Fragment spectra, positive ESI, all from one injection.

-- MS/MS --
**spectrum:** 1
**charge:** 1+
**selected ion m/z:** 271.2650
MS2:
(271.263,100) C17H35O2+ precursor
(57.071,45) C4H9+
(103.076,41) C5H11O2+
(71.087,32) C5H11+
(117.092,22) C6H13O2+
(69.071,21) C5H9+
(83.086,19) C6H11+
(85.102,18) C6H13+
(95.087,9) C7H11+
(55.056,9) C4H7+
(111.081,9) C7H11O+
(109.102,5) C8H13+
(81.071,5) C6H9+
(97.066,5) C6H9O+
(89.061,5)
(97.102,5) C7H13+
(121.102,5) C9H13+
(131.107,4) C7H15O2+
(107.086,4) C8H11+
(139.112,3) C9H15O+
(93.071,3) C7H9+
(71.050,3) C4H7O+
-> Ion C17H35O2+, likely [M+H]+ of C17H34O2; structure open. Confidence 0.99. tR 3406 s.
Structure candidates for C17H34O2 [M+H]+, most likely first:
  0.38 Methyl hexadecanoate, CCCCCCCCCCCCCCCC(=O)OC
  0.62 none of these

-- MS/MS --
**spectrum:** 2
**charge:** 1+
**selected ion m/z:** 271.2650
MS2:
(271.263,100) C17H35O2+ precursor
(57.071,53) C4H9+
(103.076,33) C5H11O2+
(71.086,31) C5H11+
(69.071,24) C5H9+
(117.091,21) C6H13O2+
(83.086,20) C6H11+
(97.102,16) C7H13+
(85.102,15) C6H13+
(55.056,12) C4H7+
(81.071,10) C6H9+
(125.097,5) C8H13O+
(89.061,5)
(135.118,5) C10H15+
(97.066,5) C6H9O+
(131.107,5) C7H15O2+
(95.086,5) C7H11+
(109.102,4) C8H13+
(149.133,4) C11H17+
(111.081,4) C7H11O+
(155.072,3)
(73.066,3) C4H9O+
-> Ion C17H35O2+, likely [M+H]+ of C17H34O2; structure open. Likely class: Fatty Acyls. Confidence 0.98. tR 3409 s.
Structure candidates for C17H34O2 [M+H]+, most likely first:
  0.38 Methyl hexadecanoate, CCCCCCCCCCCCCCCC(=O)OC
  0.62 none of these

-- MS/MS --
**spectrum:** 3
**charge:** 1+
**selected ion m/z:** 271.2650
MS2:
(271.263,100) C17H35O2+ precursor
(57.071,60) C4H9+
(71.087,42) C5H11+
(103.076,41) C5H11O2+
(117.091,22) C6H13O2+
(83.086,20) C6H11+
(69.071,19) C5H9+
(85.102,18) C6H13+
(55.055,15) C4H7+
(97.102,13) C7H13+
(97.065,12) C6H9O+
(131.107,10) C7H15O2+
(81.071,6) C6H9+
(59.050,6) C3H7O+
(67.055,5) C5H7+
(89.060,5)
(95.086,5) C7H11+
(135.117,4) C10H15+
(109.102,4) C8H13+
(246.184,3)
-> Ion C17H35O2+, likely [M+H]+ of C17H34O2; structure open. Confidence 0.97. tR 3423 s.
Structure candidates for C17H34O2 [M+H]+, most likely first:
  0.38 Methyl hexadecanoate, CCCCCCCCCCCCCCCC(=O)OC
  0.62 none of these

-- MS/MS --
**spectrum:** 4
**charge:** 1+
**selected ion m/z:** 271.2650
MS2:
(271.263,100) C17H35O2+ precursor
(57.071,50) C4H9+
(103.076,37) C5H11O2+
(71.086,35) C5H11+
(69.071,23) C5H9+
(117.092,17) C6H13O2+
(83.086,17) C6H11+
(97.102,16) C7H13+
(85.102,14) C6H13+
(81.071,5) C6H9+
(55.055,5) C4H7+
(95.086,4) C7H11+
(97.066,4) C6H9O+
(135.117,4) C10H15+
(111.081,4) C7H11O+
(131.107,4) C7H15O2+
(73.066,3) C4H9O+
(125.097,3) C8H13O+
(59.050,3) C3H7O+
(121.102,3) C9H13+
(115.076,3) C6H11O2+
(107.086,3) C8H11+
-> Ion C17H35O2+, likely [M+H]+ of C17H34O2; structure open. Likely class: Fatty Acyls. Confidence 0.98. tR 3425 s.
Structure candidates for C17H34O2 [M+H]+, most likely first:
  0.38 Methyl hexadecanoate, CCCCCCCCCCCCCCCC(=O)OC
  0.62 none of these

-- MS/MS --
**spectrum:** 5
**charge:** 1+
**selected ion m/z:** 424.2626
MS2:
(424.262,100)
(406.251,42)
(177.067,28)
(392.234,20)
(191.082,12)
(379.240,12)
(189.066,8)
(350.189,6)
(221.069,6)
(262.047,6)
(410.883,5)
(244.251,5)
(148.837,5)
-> No annotation. tR 3425 s.

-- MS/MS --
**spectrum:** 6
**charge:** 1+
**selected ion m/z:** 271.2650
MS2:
(271.263,100) C17H35O2+ precursor
(57.071,52) C4H9+
(103.076,40) C5H11O2+
(71.086,35) C5H11+
(69.071,24) C5H9+
(83.086,21) C6H11+
(117.091,20) C6H13O2+
(85.102,16) C6H13+
(55.055,11) C4H7+
(97.102,11) C7H13+
(135.117,10) C10H15+
(95.086,8) C7H11+
(97.065,5) C6H9O+
(81.071,5) C6H9+
(111.117,4) C8H15+
(73.066,4) C4H9O+
(125.097,3) C8H13O+
(131.107,3) C7H15O2+
(89.060,3)
(121.102,3) C9H13+
(59.050,3) C3H7O+
(93.071,3) C7H9+
-> Ion C17H35O2+, likely [M+H]+ of C17H34O2; structure open. Likely class: Fatty Acyls. Confidence 0.98. tR 3426 s.
Structure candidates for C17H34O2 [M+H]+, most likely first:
  0.38 Methyl hexadecanoate, CCCCCCCCCCCCCCCC(=O)OC
  0.62 none of these

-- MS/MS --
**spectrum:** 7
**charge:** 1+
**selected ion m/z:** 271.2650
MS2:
(271.263,100) C17H35O2+ precursor
(57.071,49) C4H9+
(103.076,38) C5H11O2+
(71.086,25) C5H11+
(83.086,22) C6H11+
(117.091,19) C6H13O2+
(69.071,18) C5H9+
(55.055,14) C4H7+
(97.102,13) C7H13+
(85.102,12) C6H13+
(81.071,10) C6H9+
(95.086,5) C7H11+
(135.117,5) C10H15+
(139.112,5) C9H15O+
(111.081,4) C7H11O+
(73.066,4) C4H9O+
(101.060,4) C5H9O2+
(121.102,3) C9H13+
(131.107,3) C7H15O2+
(89.061,3)
(97.066,3) C6H9O+
(236.212,3)
-> Ion C17H35O2+, likely [M+H]+ of C17H34O2; structure open. Confidence 0.98. tR 3428 s.
Structure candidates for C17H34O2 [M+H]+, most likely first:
  0.38 Methyl hexadecanoate, CCCCCCCCCCCCCCCC(=O)OC
  0.62 none of these

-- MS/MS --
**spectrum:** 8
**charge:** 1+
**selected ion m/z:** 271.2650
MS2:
(271.263,100) C17H35O2+ precursor
(57.071,67) C4H9+
(103.076,42) C5H11O2+
(71.087,34) C5H11+
(69.071,32) C5H9+
(83.086,25) C6H11+
(85.102,20) C6H13+
(117.091,20) C6H13O2+
(97.102,19) C7H13+
(55.055,14) C4H7+
(81.071,12) C6H9+
(125.097,11) C8H13O+
(95.086,6) C7H11+
(89.061,5)
(73.066,5) C4H9O+
(121.102,5) C9H13+
(111.117,4) C8H15+
(135.117,4) C10H15+
(131.107,4) C7H15O2+
(109.102,4) C8H13+
(97.065,3) C6H9O+
(107.086,3) C8H11+
-> Ion C17H35O2+, likely [M+H]+ of C17H34O2; structure open. Confidence 0.98. tR 3431 s.
Structure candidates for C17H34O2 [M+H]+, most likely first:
  0.38 Methyl hexadecanoate, CCCCCCCCCCCCCCCC(=O)OC
  0.62 none of these

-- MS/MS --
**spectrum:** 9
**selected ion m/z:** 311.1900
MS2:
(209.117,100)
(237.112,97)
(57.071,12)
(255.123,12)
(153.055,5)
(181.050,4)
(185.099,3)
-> No confident match or formula. tR 3432 s.

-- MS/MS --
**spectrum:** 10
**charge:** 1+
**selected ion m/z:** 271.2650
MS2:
(271.263,100) C17H35O2+ precursor
(57.071,56) C4H9+
(103.076,41) C5H11O2+
(71.086,33) C5H11+
(69.071,26) C5H9+
(85.102,20) C6H13+
(117.092,19) C6H13O2+
(83.086,19) C6H11+
(97.102,16) C7H13+
(55.055,13) C4H7+
(81.071,9) C6H9+
(95.086,8) C7H11+
(135.117,5) C10H15+
(121.102,5) C9H13+
(73.066,5) C4H9O+
(71.050,4) C4H7O+
(97.066,4) C6H9O+
(111.081,4) C7H11O+
(89.061,4)
(107.086,4) C8H11+
(131.107,4) C7H15O2+
(93.070,3) C7H9+
-> Ion C17H35O2+, likely [M+H]+ of C17H34O2; structure open. Confidence 0.98. tR 3433 s.
Structure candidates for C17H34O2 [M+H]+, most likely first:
  0.38 Methyl hexadecanoate, CCCCCCCCCCCCCCCC(=O)OC
  0.62 none of these

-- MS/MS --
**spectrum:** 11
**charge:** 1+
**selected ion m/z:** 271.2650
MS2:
(271.263,100) C17H35O2+ precursor
(57.071,60) C4H9+
(103.076,42) C5H11O2+
(71.087,36) C5H11+
(83.086,26) C6H11+
(117.091,24) C6H13O2+
(69.071,22) C5H9+
(85.102,17) C6H13+
(55.055,15) C4H7+
(97.102,15) C7H13+
(95.086,14) C7H11+
(81.071,10) C6H9+
(131.107,6) C7H15O2+
(73.066,4) C4H9O+
(97.066,4) C6H9O+
(59.050,4) C3H7O+
(121.102,4) C9H13+
(107.087,3) C8H11+
(135.118,3) C10H15+
(71.050,3) C4H7O+
(109.102,3) C8H13+
(89.061,3)
-> Ion formula C17H35O2+; adduct and structure open. Confidence 1.00. tR 3436 s.

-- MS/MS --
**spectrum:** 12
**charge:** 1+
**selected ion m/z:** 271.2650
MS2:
(271.263,100) C17H35O2+ precursor
(57.071,52) C4H9+
(71.086,33) C5H11+
(103.076,30) C5H11O2+
(69.071,27) C5H9+
(117.091,26) C6H13O2+
(83.086,19) C6H11+
(97.102,17) C7H13+
(85.102,16) C6H13+
(55.055,13) C4H7+
(95.087,9) C7H11+
(81.071,9) C6H9+
(121.102,5) C9H13+
(89.061,4)
(97.066,4) C6H9O+
(139.112,4) C9H15O+
(131.108,4) C7H15O2+
(93.071,4) C7H9+
(71.050,3) C4H7O+
(200.203,3)
(111.118,3) C8H15+
(226.189,3)
-> Ion C17H35O2+, likely [M+H]+ of C17H34O2; structure open. Confidence 0.98. tR 3437 s.
Structure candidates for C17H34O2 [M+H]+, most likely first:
  0.38 Methyl hexadecanoate, CCCCCCCCCCCCCCCC(=O)OC
  0.62 none of these

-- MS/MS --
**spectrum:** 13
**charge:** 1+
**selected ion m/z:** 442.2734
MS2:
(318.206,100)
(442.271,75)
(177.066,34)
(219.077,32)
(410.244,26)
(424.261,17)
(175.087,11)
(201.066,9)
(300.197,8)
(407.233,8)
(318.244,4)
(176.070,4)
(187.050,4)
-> Unassigned. tR 3440 s.

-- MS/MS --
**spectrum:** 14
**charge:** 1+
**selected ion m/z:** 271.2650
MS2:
(271.263,100) C17H35O2+ precursor
(57.071,52) C4H9+
(71.086,38) C5H11+
(103.076,32) C5H11O2+
(83.086,28) C6H11+
(69.071,22) C5H9+
(85.102,20) C6H13+
(117.091,18) C6H13O2+
(97.102,17) C7H13+
(55.055,10) C4H7+
(81.071,7) C6H9+
(73.066,6) C4H9O+
(131.107,5) C7H15O2+
(121.101,4) C9H13+
(111.081,4) C7H11O+
(95.086,4) C7H11+
(59.050,4) C3H7O+
(109.102,4) C8H13+
(97.066,3) C6H9O+
(107.086,3) C8H11+
-> Ion C17H35O2+, likely [M+H]+ of C17H34O2; structure open. Confidence 0.98. tR 3442 s.
Structure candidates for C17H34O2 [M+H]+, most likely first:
  0.38 Methyl hexadecanoate, CCCCCCCCCCCCCCCC(=O)OC
  0.62 none of these

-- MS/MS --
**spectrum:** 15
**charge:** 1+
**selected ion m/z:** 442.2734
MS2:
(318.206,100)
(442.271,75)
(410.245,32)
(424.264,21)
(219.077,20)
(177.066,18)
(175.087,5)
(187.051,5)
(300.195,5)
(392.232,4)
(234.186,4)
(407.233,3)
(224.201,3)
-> No confident match or formula. tR 3443 s.

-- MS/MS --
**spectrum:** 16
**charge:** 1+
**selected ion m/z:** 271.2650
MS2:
(271.263,100) C17H35O2+ precursor
(57.071,59) C4H9+
(103.076,43) C5H11O2+
(71.087,30) C5H11+
(69.071,27) C5H9+
(83.086,19) C6H11+
(117.091,18) C6H13O2+
(97.102,16) C7H13+
(85.102,16) C6H13+
(55.055,14) C4H7+
(81.071,10) C6H9+
(95.086,9) C7H11+
(135.117,5) C10H15+
(111.081,5) C7H11O+
(109.102,5) C8H13+
(97.065,4) C6H9O+
(89.061,4)
(121.101,4) C9H13+
(93.071,4) C7H9+
(101.060,3) C5H9O2+
(107.086,3) C8H11+
(67.055,3) C5H7+
-> Ion C17H35O2+, likely [M+H]+ of C17H34O2; structure open. Likely class: Fatty Acyls. Confidence 0.98. tR 3448 s.
Structure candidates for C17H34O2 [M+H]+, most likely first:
  0.38 Methyl hexadecanoate, CCCCCCCCCCCCCCCC(=O)OC
  0.62 none of these

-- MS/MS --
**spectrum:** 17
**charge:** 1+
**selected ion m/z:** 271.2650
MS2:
(271.263,100) C17H35O2+ precursor
(57.071,58) C4H9+
(103.076,42) C5H11O2+
(71.086,30) C5H11+
(85.102,23) C6H13+
(83.086,22) C6H11+
(117.092,19) C6H13O2+
(69.071,19) C5H9+
(97.102,19) C7H13+
(55.055,12) C4H7+
(95.086,11) C7H11+
(81.071,6) C6H9+
(97.066,5) C6H9O+
(73.066,5) C4H9O+
(111.081,5) C7H11O+
(200.202,5)
(121.101,4) C9H13+
(131.107,4) C7H15O2+
(67.055,4) C5H7+
(59.050,4) C3H7O+
(107.086,4) C8H11+
(135.116,4)
-> Ion C17H35O2+, likely [M+H]+ of C17H34O2; structure open. Likely class: Fatty Acyls. Confidence 0.98. tR 3451 s.
Structure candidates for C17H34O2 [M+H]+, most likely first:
  0.38 Methyl hexadecanoate, CCCCCCCCCCCCCCCC(=O)OC
  0.62 none of these

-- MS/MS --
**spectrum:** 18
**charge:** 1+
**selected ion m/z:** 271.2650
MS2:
(271.263,100) C17H35O2+ precursor
(57.071,51) C4H9+
(103.076,39) C5H11O2+
(71.087,29) C5H11+
(69.071,23) C5H9+
(85.102,20) C6H13+
(83.086,20) C6H11+
(117.091,19) C6H13O2+
(55.055,13) C4H7+
(97.102,12) C7H13+
(95.086,9) C7H11+
(135.117,8) C10H15+
(131.107,5) C7H15O2+
(97.065,5) C6H9O+
(81.071,4) C6H9+
(73.066,4) C4H9O+
(111.117,4) C8H15+
(83.050,3) C5H7O+
(59.050,3) C3H7O+
(89.061,3)
(121.102,3) C9H13+
(109.102,3) C8H13+
-> Ion C17H35O2+, likely [M+H]+ of C17H34O2; structure open. Confidence 0.98. tR 3453 s.
Structure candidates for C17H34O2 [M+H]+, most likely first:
  0.38 Methyl hexadecanoate, CCCCCCCCCCCCCCCC(=O)OC
  0.62 none of these

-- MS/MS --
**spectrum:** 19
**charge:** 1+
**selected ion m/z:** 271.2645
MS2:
(271.263,100) C17H35O2+ precursor
(57.071,54) C4H9+
(103.076,45) C5H11O2+
(71.086,35) C5H11+
(69.071,25) C5H9+
(117.091,20) C6H13O2+
(83.087,20) C6H11+
(85.102,17) C6H13+
(97.102,14) C7H13+
(55.055,11) C4H7+
(95.086,10) C7H11+
(89.060,5)
(111.081,5) C7H11O+
(81.071,5) C6H9+
(73.066,4) C4H9O+
(109.102,4) C8H13+
(125.097,4) C8H13O+
(135.116,3)
(163.148,3)
(67.055,3) C5H7+
(131.107,3) C7H15O2+
(71.050,3) C4H7O+
-> Ion C17H35O2+, likely [M+H]+ of C17H34O2; structure open. Confidence 0.98. tR 3454 s.
Structure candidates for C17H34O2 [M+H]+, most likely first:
  0.38 Methyl hexadecanoate, CCCCCCCCCCCCCCCC(=O)OC
  0.62 none of these

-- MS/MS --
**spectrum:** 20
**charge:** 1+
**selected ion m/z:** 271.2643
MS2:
(271.263,100) C17H35O2+ precursor
(57.071,48) C4H9+
(103.076,34) C5H11O2+
(71.086,29) C5H11+
(117.091,20) C6H13O2+
(69.071,20) C5H9+
(83.086,18) C6H11+
(85.102,15) C6H13+
(97.102,14) C7H13+
(55.055,11) C4H7+
(95.086,7) C7H11+
(121.102,5) C9H13+
(135.117,5) C10H15+
(81.071,4) C6H9+
(73.066,4) C4H9O+
(131.107,4) C7H15O2+
(97.065,3) C6H9O+
(111.081,3) C7H11O+
(89.060,3)
(200.200,3)
(109.102,3) C8H13+
(125.097,3) C8H13O+
-> Ion C17H35O2+, likely [M+H]+ of C17H34O2; structure open. Confidence 0.98. tR 3455 s.
Structure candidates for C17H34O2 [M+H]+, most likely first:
  0.38 Methyl hexadecanoate, CCCCCCCCCCCCCCCC(=O)OC
  0.62 none of these

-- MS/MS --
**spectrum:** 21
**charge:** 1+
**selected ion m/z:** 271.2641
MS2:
(271.263,100) C17H35O2+ precursor
(57.071,48) C4H9+
(103.076,34) C5H11O2+
(71.086,34) C5H11+
(69.071,24) C5H9+
(117.091,23) C6H13O2+
(83.086,21) C6H11+
(85.102,17) C6H13+
(97.102,12) C7H13+
(131.107,10) C7H15O2+
(55.055,5) C4H7+
(97.066,5) C6H9O+
(109.102,5) C8H13+
(135.117,5) C10H15+
(95.086,4) C7H11+
(73.066,4) C4H9O+
(89.060,4)
(81.071,4) C6H9+
(121.102,3) C9H13+
(107.086,3) C8H11+
(111.081,3) C7H11O+
(67.055,3) C5H7+
-> Ion C17H35O2+, likely [M+H]+ of C17H34O2; structure open. Likely class: Fatty Acyls. Confidence 0.98. tR 3458 s.
Structure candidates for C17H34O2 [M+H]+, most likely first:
  0.38 Methyl hexadecanoate, CCCCCCCCCCCCCCCC(=O)OC
  0.62 none of these

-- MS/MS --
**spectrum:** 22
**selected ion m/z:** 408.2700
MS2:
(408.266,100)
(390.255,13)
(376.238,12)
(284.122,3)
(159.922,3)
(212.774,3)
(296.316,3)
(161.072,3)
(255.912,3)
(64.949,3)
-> Not annotated. tR 3459 s.

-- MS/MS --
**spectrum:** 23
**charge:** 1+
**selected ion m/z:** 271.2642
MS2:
(271.263,100) C17H35O2+ precursor
(57.071,50) C4H9+
(103.076,40) C5H11O2+
(71.086,36) C5H11+
(69.071,25) C5H9+
(117.091,21) C6H13O2+
(83.086,18) C6H11+
(85.102,17) C6H13+
(97.102,15) C7H13+
(81.071,12) C6H9+
(97.065,10) C6H9O+
(55.055,10) C4H7+
(135.117,9) C10H15+
(111.081,5) C7H11O+
(95.086,5) C7H11+
(121.102,5) C9H13+
(73.066,4) C4H9O+
(89.060,4)
(67.055,4) C5H7+
(131.107,4) C7H15O2+
(149.132,4)
(163.149,3)
-> Ion C17H35O2+, likely [M+H]+ of C17H34O2; structure open. Confidence 0.99. tR 3460 s.
Structure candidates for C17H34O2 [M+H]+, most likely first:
  0.38 Methyl hexadecanoate, CCCCCCCCCCCCCCCC(=O)OC
  0.62 none of these

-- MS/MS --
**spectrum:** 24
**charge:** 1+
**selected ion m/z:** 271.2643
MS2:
(271.263,100) C17H35O2+ precursor
(57.071,54) C4H9+
(103.076,32) C5H11O2+
(71.086,32) C5H11+
(69.071,23) C5H9+
(117.091,20) C6H13O2+
(83.086,18) C6H11+
(97.102,16) C7H13+
(85.102,15) C6H13+
(55.055,12) C4H7+
(95.086,9) C7H11+
(89.061,5)
(135.117,5) C10H15+
(107.086,4) C8H11+
(81.071,4) C6H9+
(67.055,3) C5H7+
(73.066,3) C4H9O+
(121.102,3) C9H13+
(97.065,3) C6H9O+
(71.050,3) C4H7O+
(129.091,3)
(59.050,3) C3H7O+
-> Ion C17H35O2+, likely [M+H]+ of C17H34O2; structure open. Confidence 0.98. tR 3461 s.
Structure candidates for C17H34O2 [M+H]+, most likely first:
  0.38 Methyl hexadecanoate, CCCCCCCCCCCCCCCC(=O)OC
  0.62 none of these

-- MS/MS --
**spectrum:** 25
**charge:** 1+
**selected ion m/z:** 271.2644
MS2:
(271.263,100) C17H35O2+ precursor
(57.071,47) C4H9+
(103.076,30) C5H11O2+
(71.087,26) C5H11+
(69.071,22) C5H9+
(117.091,18) C6H13O2+
(83.086,17) C6H11+
(85.102,12) C6H13+
(97.102,12) C7H13+
(55.055,10) C4H7+
(95.086,8) C7H11+
(125.096,5) C8H13O+
(81.071,4) C6H9+
(149.133,4) C11H17+
(109.102,4) C8H13+
(131.107,4) C7H15O2+
(59.050,4) C3H7O+
(135.117,4) C10H15+
(107.086,4) C8H11+
(97.065,4) C6H9O+
(200.201,4)
(111.081,3) C7H11O+
-> Ion C17H35O2+, likely [M+H]+ of C17H34O2; structure open. Likely class: Fatty Acyls. Confidence 0.99. tR 3462 s.
Structure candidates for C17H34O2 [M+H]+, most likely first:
  0.38 Methyl hexadecanoate, CCCCCCCCCCCCCCCC(=O)OC
  0.62 none of these

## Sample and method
Source: Streptomyces coelicolor
MS platform: Diones UltiMate 3000
Preparation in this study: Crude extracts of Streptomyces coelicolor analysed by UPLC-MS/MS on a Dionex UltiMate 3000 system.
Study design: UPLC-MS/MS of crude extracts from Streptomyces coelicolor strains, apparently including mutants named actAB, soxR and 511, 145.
Title: Streptomyces data August 2019
